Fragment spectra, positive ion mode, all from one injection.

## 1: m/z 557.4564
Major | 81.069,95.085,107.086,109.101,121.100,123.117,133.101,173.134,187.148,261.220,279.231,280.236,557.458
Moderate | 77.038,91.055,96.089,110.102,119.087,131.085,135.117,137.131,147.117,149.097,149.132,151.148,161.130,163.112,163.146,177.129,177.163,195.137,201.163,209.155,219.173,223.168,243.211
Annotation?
Fragment formulas: 279.231 C18H31O2+, 109.101 C8H13+. Ion formula C36H61O4+; adduct and structure open. Eluted at 7.7 min.

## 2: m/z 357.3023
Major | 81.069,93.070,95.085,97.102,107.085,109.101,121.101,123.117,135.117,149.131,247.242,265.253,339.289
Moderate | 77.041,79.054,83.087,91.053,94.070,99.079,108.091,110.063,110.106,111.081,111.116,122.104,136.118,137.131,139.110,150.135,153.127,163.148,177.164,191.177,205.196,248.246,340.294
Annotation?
Tentative: MG 18:1 (C21H40O4, [M+H]+). Belongs to monoacylglycerol. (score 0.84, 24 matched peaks). Eluted at 8.1 min.

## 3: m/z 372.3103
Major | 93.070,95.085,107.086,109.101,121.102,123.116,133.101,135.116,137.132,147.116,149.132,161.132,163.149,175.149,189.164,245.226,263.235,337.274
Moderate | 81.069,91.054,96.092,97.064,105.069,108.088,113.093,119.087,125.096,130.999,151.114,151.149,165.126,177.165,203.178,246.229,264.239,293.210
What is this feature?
Main product ions: 263.235 C18H31O+, 109.101 C8H13+, 95.085 C7H11+. [M+NH4]+ of C21H38O4. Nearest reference: MG 18:2; the fit is partial. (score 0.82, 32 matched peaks). Eluted at 7.6 min.

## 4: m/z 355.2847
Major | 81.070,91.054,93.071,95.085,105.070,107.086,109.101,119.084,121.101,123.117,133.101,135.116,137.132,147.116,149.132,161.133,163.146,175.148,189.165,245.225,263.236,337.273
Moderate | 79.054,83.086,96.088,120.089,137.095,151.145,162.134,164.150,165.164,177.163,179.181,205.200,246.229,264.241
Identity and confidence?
Peaks explained: 263.236 C18H31O+, 245.225 C18H29+, 121.101 C9H13+, 109.101 C8H13+. Ion C21H39O4+, likely [M+H]+ of C21H38O4; structure open. Likely class: Fatty Acyls. Eluted at 7.6 min.

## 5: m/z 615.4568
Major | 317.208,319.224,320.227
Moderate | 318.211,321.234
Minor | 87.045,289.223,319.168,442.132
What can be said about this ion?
Ion formula C36H64NaO6+; adduct and structure open. Eluted at 7.0 min.

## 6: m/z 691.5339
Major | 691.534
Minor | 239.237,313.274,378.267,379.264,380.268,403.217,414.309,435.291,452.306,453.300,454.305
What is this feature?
Unknown. Eluted at 7.9 min.

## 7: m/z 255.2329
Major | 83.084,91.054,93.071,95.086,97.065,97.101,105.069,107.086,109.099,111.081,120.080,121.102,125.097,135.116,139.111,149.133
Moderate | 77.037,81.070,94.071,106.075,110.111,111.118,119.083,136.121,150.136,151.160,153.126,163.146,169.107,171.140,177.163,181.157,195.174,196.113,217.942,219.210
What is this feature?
Main product ions: 107.086 C8H11+, 93.071 C7H9+. Best formula C16H30O2 as [M+H]+; not identified further. Eluted at 7.9 min.

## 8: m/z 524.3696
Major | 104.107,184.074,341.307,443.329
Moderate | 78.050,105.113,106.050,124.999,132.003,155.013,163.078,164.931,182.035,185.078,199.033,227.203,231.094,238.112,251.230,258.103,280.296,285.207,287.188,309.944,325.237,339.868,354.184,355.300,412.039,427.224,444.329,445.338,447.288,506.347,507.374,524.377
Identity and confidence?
Assigned ions: 443.329 C25H48O4P+, 341.307 C21H41O3+, 104.107 C5H14NO+. Lipid: LPC 18:0 (C26H54NO7P, [M+H]+). Branching and the place of the chain on the backbone are not determined. Eluted at 7.2 min.

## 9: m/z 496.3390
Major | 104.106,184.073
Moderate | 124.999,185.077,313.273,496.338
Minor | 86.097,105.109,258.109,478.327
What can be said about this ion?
Fragment formulas: 313.273 C19H37O3+, 184.073 C5H15NO4P+, 124.999 C2H6O4P+, 104.106 C5H14NO+. [M+H]+ of LPC 16:0, C24H50NO7P (rule-based lipid annotation). Eluted at 6.5 min.

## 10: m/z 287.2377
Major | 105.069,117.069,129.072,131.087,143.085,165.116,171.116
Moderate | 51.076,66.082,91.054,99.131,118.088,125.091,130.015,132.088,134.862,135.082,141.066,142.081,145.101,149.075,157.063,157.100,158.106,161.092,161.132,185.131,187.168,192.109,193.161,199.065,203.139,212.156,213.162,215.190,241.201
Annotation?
Peaks explained: 171.116 C13H15+, 157.100 C12H13+, 143.085 C11H11+, 131.087 C10H11+, 117.069 C9H9+, 105.069 C8H9+. Ion formula C20H31O+; adduct and structure open. Eluted at 8.0 min.

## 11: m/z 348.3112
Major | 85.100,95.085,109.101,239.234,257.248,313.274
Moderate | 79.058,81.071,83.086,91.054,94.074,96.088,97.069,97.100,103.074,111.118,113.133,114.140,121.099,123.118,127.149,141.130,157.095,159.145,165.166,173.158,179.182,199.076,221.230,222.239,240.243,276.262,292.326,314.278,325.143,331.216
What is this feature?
Main product ions: 313.274 C19H37O3+, 257.248 C16H33O2+, 239.234 C16H31O+, 109.101 C8H13+, 95.085 C7H11+, 85.100 C6H13+. Ion C19H42NO4+, likely [M+NH4]+ of C19H38O4; structure open. Eluted at 8.0 min.

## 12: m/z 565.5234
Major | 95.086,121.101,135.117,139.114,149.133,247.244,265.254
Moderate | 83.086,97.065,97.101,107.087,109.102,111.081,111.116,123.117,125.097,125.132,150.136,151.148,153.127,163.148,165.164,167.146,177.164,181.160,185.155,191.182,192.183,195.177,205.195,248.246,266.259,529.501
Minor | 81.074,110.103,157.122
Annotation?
Fragments: 265.254 C18H33O+, 247.244 C18H31+, 135.117 C10H15+. Ion formula C36H69O4+; adduct and structure open. Likely class: Fatty Acyls. Eluted at 8.5 min.

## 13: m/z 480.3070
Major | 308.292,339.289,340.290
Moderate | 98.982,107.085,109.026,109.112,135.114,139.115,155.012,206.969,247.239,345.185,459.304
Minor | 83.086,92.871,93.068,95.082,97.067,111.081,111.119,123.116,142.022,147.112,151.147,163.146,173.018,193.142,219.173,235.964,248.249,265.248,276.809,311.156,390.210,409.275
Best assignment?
Fragments: 339.289 C21H39O3+, 308.292 C20H38NO+. Fragments are those of a lysophosphatidylethanolamine. Mass fits LPE 18:1, C23H46NO7P, as [M+H]+. Eluted at 6.6 min.

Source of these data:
Sample origin: Homo sapiens
Instrument: maXis
Sample metadata: material: breast milk; extract: 80% ethanol; method: C18 RP-UHPLC, positive mode, maXis Impact
Project: Breast Milk metabolomics - Solvent Screen - take 2
Accession: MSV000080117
